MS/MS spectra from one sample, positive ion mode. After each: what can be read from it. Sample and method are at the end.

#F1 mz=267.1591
69.0703;18 [C5H9+] 81.0700;20 [C6H9+] 93.0699;18 [C7H9+] 95.0855;42 [C7H11+] 97.0648;23 [C6H9O+]
99.0441;16 [C5H7O2+] 107.0855;36 [C8H11+] 109.0649;49 [C7H9O+] 109.1014;33 [C8H13+] 111.0442;32 [C6H7O2+]
111.0807;23 [C7H11O+] 113.0598;43 [C6H9O2+] 119.0857;26 [C9H11+] 121.1014;80 [C9H13+] 123.0806;100
123.1171;24 [C9H15+] 125.0963;22 [C8H13O+] 133.1014;30 [C10H13+] 135.1172;17 [C10H15+] 137.0963;30 [C9H13O+]
139.1122;41 [C9H15O+] 147.1171;21 [C11H15+] 149.0963;62 [C10H13O+] 151.0757;23 [C9H11O2+] 161.1327;22 [C12H17+]
163.1117;24 [C11H15O+] 169.0859;36 [C9H13O3+] 177.0915;31 [C11H13O2+] 183.0920;23 191.1071;22 [C12H15O2+]
203.1433;19 [C14H19O+] 207.1385;26 [C13H19O2+] 209.1174;36 [C12H17O3+] 225.1488;40 [C13H21O3+] 249.1487;30 [C15H21O3+]
267.1587;51 [C15H23O4+ precursor]
Best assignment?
The ion is C15H23O4+. Elutes at 3.6 min.

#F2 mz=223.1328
81.0701;14 [C6H9+] 93.0700;25 [C7H9+] 95.0493;12 [C6H7O+] 95.0856;22 [C7H11+] 99.0442;19 [C5H7O2+]
107.0856;22 [C8H11+] 109.0650;30 [C7H9O+] 109.1014;17 [C8H13+] 111.0442;22 [C6H7O2+] 113.0597;16 [C6H9O2+]
113.9639;40 119.0857;24 [C9H11+] 121.0650;14 [C8H9O+] 121.1013;32 [C9H13+] 123.0806;100
123.1169;16 [C9H15+] 135.1169;12 [C10H15+] 137.0965;60 [C9H13O+] 141.9588;48 147.1171;18 [C11H15+]
149.0963;12 [C10H13O+] 155.9750;31 156.9827;15 159.1169;24 [C12H15+] 159.9692;21
160.1122;14 163.1116;19 [C11H15O+] 165.0549;17 [C9H9O3+] 165.0913;19 [C10H13O2+] 165.1273;16 [C11H17O+]
167.1434;18 [C11H19O+] 177.1272;27 [C12H17O+] 177.9568;12 179.1070;29 [C11H15O2+] 200.9727;26
223.1328;25 [C13H19O3+ precursor]
What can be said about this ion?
The ion is C13H19O3+. Elutes at 3.5 min.

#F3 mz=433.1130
74.0967;10 81.0701;3 83.0494;2 85.0286;3 93.0701;3
95.0493;2 95.0856;5 [C7H11+] 97.0649;13 [C6H9O+] 99.0441;8 [C5H7O2+] 101.0597;7 [C5H9O2+]
107.0858;3 109.0648;7 [C7H9O+] 109.1015;2 111.0806;6 [C7H11O+] 113.0599;5 [C6H9O2+]
115.0756;5 [C6H11O2+] 121.1017;3 123.0806;14 125.0602;3 131.0494;10 [C9H7O+]
137.0966;3 139.0759;3 151.0757;2 151.1117;2 153.0185;14 [C7H5O4+]
169.0861;6 [C9H13O3+] 171.0290;4 [C7H7O5+] 183.1020;3 257.0808;100 [C15H13O4+] 258.0841;16
Best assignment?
The ion is C21H21O10+. Elutes at 3.6 min.

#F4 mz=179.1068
73.0287;7 [C3H5O2+] 79.0546;3 81.0703;6 [C6H9+] 88.0216;4 89.0599;3
91.0543;4 [C7H7+] 93.0700;7 [C7H9+] 95.0857;10 [C7H11+] 105.0703;8 [C8H9+] 107.0857;5 [C8H11+]
109.1014;4 [C8H13+] 111.9685;16 119.0860;3 121.0200;3 121.0651;6 [C8H9O+]
121.1014;33 [C9H13+] 123.0447;4 123.0806;100 123.1173;5 [C9H15+] 127.8693;3
129.9794;6 133.1017;10 [C10H13+] 134.0603;3 135.0809;6 [C9H11O+] 135.1172;4 [C10H15+]
136.0890;9 137.0965;57 [C9H13O+] 138.1002;4 139.0760;5 [C8H11O2+] 139.9639;6
151.1121;4 157.9741;5 159.1353;3 161.0964;9 [C11H13O+] 161.1333;4
179.1070;53 [C11H15O2+ precursor]
What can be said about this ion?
The ion is C11H15O2+. Elutes at 3.5 min.

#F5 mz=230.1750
69.0702;2 83.0856;4 85.0649;4 93.0699;2 95.0856;2
107.0857;4 [C8H11+] 109.1014;8 [C8H13+] 111.0806;7 [C7H11O+] 119.0858;9 [C9H11+] 121.1014;32 [C9H13+]
122.1047;3 135.1171;7 [C10H15+] 137.0965;38 [C9H13O+] 138.0997;5 149.1327;26 [C11H17+]
150.1357;2 153.1275;4 155.1069;3 159.1169;5 [C12H15+] 167.1430;2
177.1277;39 [C12H17O+] 178.1308;5 195.1385;100 [C12H19O2+] 196.1418;16 213.1486;11 [C12H21O3+]
Identity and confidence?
C12H24NO3+; most likely C12H20O3 as [M+NH4]+. No structure assigned. Class: Lactones. Elutes at 3.6 min.

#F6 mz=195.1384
69.0338;9 [C4H5O+] 69.0702;6 [C5H9+] 81.0700;6 [C6H9+] 85.0284;4 85.0649;8 [C5H9O+]
89.0598;19 93.0699;17 [C7H9+] 95.0492;4 95.0855;16 [C7H11+] 97.0647;8 [C6H9O+]
107.0856;17 [C8H11+] 109.0649;8 [C7H9O+] 109.1013;16 [C8H13+] 111.0807;11 [C7H11O+] 119.0857;25 [C9H11+]
121.1013;62 [C9H13+] 122.1047;5 123.0806;20 126.9723;5 131.9512;6
133.0862;4 133.1015;4 [C10H13+] 135.0806;6 [C9H11O+] 135.1170;24 [C10H15+] 137.0964;100 [C9H13O+]
138.0997;8 139.0756;14 [C8H11O2+] 149.1328;15 [C11H17+] 149.9616;8 153.0911;6 [C9H13O2+]
153.1274;6 [C10H17O+] 153.1388;4 159.1169;14 [C12H15+] 172.9777;7 177.1277;25 [C12H17O+]
195.1382;25 [C12H19O2+ precursor]
Annotation?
The ion is C12H19O2+. Elutes at 3.5 min.

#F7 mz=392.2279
55.0547;14 [C4H7+] 57.0340;10 [C3H5O+] 57.0704;11 [C4H9+] 59.0496;15 [C3H7O+] 67.0546;12 [C5H7+]
69.0702;14 [C5H9+] 71.0495;9 [C4H7O+] 71.0859;16 [C5H11+] 73.0651;7 [C4H9O+] 79.0544;8 [C6H7+]
81.0701;12 [C6H9+] 85.0649;7 [C5H9O+] 93.0699;7 [C7H9+] 95.0855;21 [C7H11+] 97.0649;78 [C6H9O+]
99.0441;44 [C5H7O2+] 99.0804;10 [C6H11O+] 101.0598;36 [C5H9O2+] 109.0650;40 [C7H9O+] 109.1014;9 [C8H13+]
111.0443;7 [C6H7O2+] 111.0806;15 [C7H11O+] 113.0598;53 [C6H9O2+] 115.0756;21 [C6H11O2+] 119.0859;8 [C9H11+]
121.1014;13 [C9H13+] 123.0807;26 127.0755;7 [C7H11O2+] 131.0706;16 [C6H11O3+] 135.1171;9 [C10H15+]
137.0965;14 [C9H13O+] 141.0914;8 [C8H13O2+] 149.0235;100 [C8H5O3+] 150.0268;12 167.0338;7 [C8H7O4+]
169.0860;29 [C9H13O3+]
Which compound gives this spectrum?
C18H34NO8+; most likely C18H30O8 as [M+NH4]+. No structure assigned. Elutes at 3.6 min.

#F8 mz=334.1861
55.0547;12 [C4H7+] 57.0340;20 [C3H5O+] 59.0496;17 [C3H7O+] 67.0546;7 [C5H7+] 69.0338;6 [C4H5O+]
69.0702;32 [C5H9+] 71.0494;8 [C4H7O+] 73.0650;9 [C4H9O+] 79.0544;14 [C6H7+] 81.0700;12 [C6H9+]
85.0285;7 [C4H5O2+] 85.0649;11 [C5H9O+] 91.0542;5 [C7H7+] 93.0699;8 [C7H9+] 95.0856;21 [C7H11+]
97.0649;100 [C6H9O+] 98.0682;7 99.0441;17 [C5H7O2+] 99.0805;5 [C6H11O+] 101.0598;38 [C5H9O2+]
109.0649;27 [C7H9O+] 109.1013;7 [C8H13+] 111.0443;16 [C6H7O2+] 111.0806;17 [C7H11O+] 113.0598;44 [C6H9O2+]
115.0755;17 [C6H11O2+] 121.0650;8 [C8H9O+] 121.1015;5 [C9H13+] 123.0807;20 125.0599;7 [C7H9O2+]
131.0706;16 [C6H11O3+] 137.0965;7 [C9H13O+] 141.0912;7 [C8H13O2+] 149.0599;15 [C9H9O2+] 169.0859;16 [C9H13O3+]
171.1018;5 [C9H15O3+]
Annotation?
C15H28NO7+; most likely C15H24O7 as [M+NH4]+. No structure assigned. Elutes at 3.6 min.
Candidates for C15H24O7 [M+NH4]+, with the chance of each: 11% CC1(C)OCC(C2OC(C)(C)OC2C2OC(C)(C)OC2=O)O1 | 89% other

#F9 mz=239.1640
89.0597;2 93.0699;2 95.0855;2 101.0598;12 [C5H9O2+] 109.0649;2
111.0806;3 113.0598;7 [C6H9O2+] 121.1014;25 [C9H13+] 122.1047;3 123.0806;100
124.0840;9 125.0600;2 135.1171;3 139.1122;5 [C9H15O+] 145.1014;3
163.1117;8 [C11H15O+] 179.1070;3 181.1223;6 [C11H17O2+] 185.1328;2 203.1435;2
239.1637;2 [C14H23O3+ precursor]
What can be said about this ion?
The ion is C14H23O3+. Elutes at 3.5 min.

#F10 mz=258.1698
85.0648;2 109.1014;2 111.0806;55 [C7H11O+] 112.0839;5 113.0598;100 [C6H9O2+]
114.0632;7 121.1015;5 [C9H13+] 123.0806;2 137.0964;2 177.1276;7 [C12H17O+]
195.1384;10 [C12H19O2+] 205.1226;8 [C13H17O2+] 223.1329;34 [C13H19O3+] 224.1361;5 241.1434;28 [C13H21O4+]
242.1472;4 258.1701;4 [C13H24NO4+ precursor]
Identity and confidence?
The ion is C13H24NO4+. Elutes at 3.4 min.

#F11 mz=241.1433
57.0339;4 [C3H5O+] 85.0650;4 [C5H9O+] 93.0699;5 [C7H9+] 95.0855;9 [C7H11+] 97.0648;9 [C6H9O+]
99.0805;6 [C6H11O+] 100.1122;5 107.0856;8 [C8H11+] 109.0649;15 [C7H9O+] 111.0443;4 [C6H7O2+]
111.0806;42 [C7H11O+] 113.0598;100 [C6H9O2+] 114.0631;6 119.0857;9 [C9H11+] 121.1013;21 [C9H13+]
122.1047;6 123.0806;23 123.1170;4 [C9H15+] 124.0840;9 137.0964;10 [C9H13O+]
139.1119;4 [C9H15O+] 145.1015;5 [C11H13+] 147.1170;6 [C11H15+] 149.0962;6 [C10H13O+] 149.1327;4 [C11H17+]
159.1167;6 [C12H15+] 161.1326;8 [C12H17+] 163.1116;5 [C11H15O+] 169.0860;7 [C9H13O3+] 177.1275;14 [C12H17O+]
179.1435;6 [C12H19O+] 183.1021;7 [C10H15O3+] 195.1388;7 [C12H19O2+] 205.1223;7 [C13H17O2+] 223.1330;16 [C13H19O3+]
241.1430;5 [C13H21O4+ precursor]
Which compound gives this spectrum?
The ion is C13H21O4+. Elutes at 3.5 min.

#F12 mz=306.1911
55.0547;7 [C4H7+] 57.0340;11 [C3H5O+] 59.0496;11 [C3H7O+] 65.0389;2 67.0546;13 [C5H7+]
69.0338;2 69.0702;15 [C5H9+] 71.0494;10 [C4H7O+] 73.0651;5 [C4H9O+] 75.0443;2
79.0544;11 [C6H7+] 81.0700;6 [C6H9+] 83.0493;3 83.0857;2 85.0649;6 [C5H9O+]
93.0699;5 [C7H9+] 95.0492;9 [C6H7O+] 95.0856;5 [C7H11+] 97.0649;37 [C6H9O+] 98.0363;4
98.0682;2 99.0441;13 [C5H7O2+] 99.0805;4 [C6H11O+] 101.0598;11 [C5H9O2+] 109.0649;3
111.0806;19 [C7H11O+] 113.0598;100 [C6H9O2+] 114.0633;6 115.0756;2 121.1013;5 [C9H13+]
123.0806;4
What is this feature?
C14H28NO6+; most likely C14H24O6 as [M+NH4]+. No structure assigned. Elutes at 3.5 min.

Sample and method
Source: Mus musculus
Acquired on: Q Exactive
Material: feces
Treatment: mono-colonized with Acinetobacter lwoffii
Study: Mono-Colonized GF Reporter Mice
Keywords: Germ-free, Mouse
MassIVE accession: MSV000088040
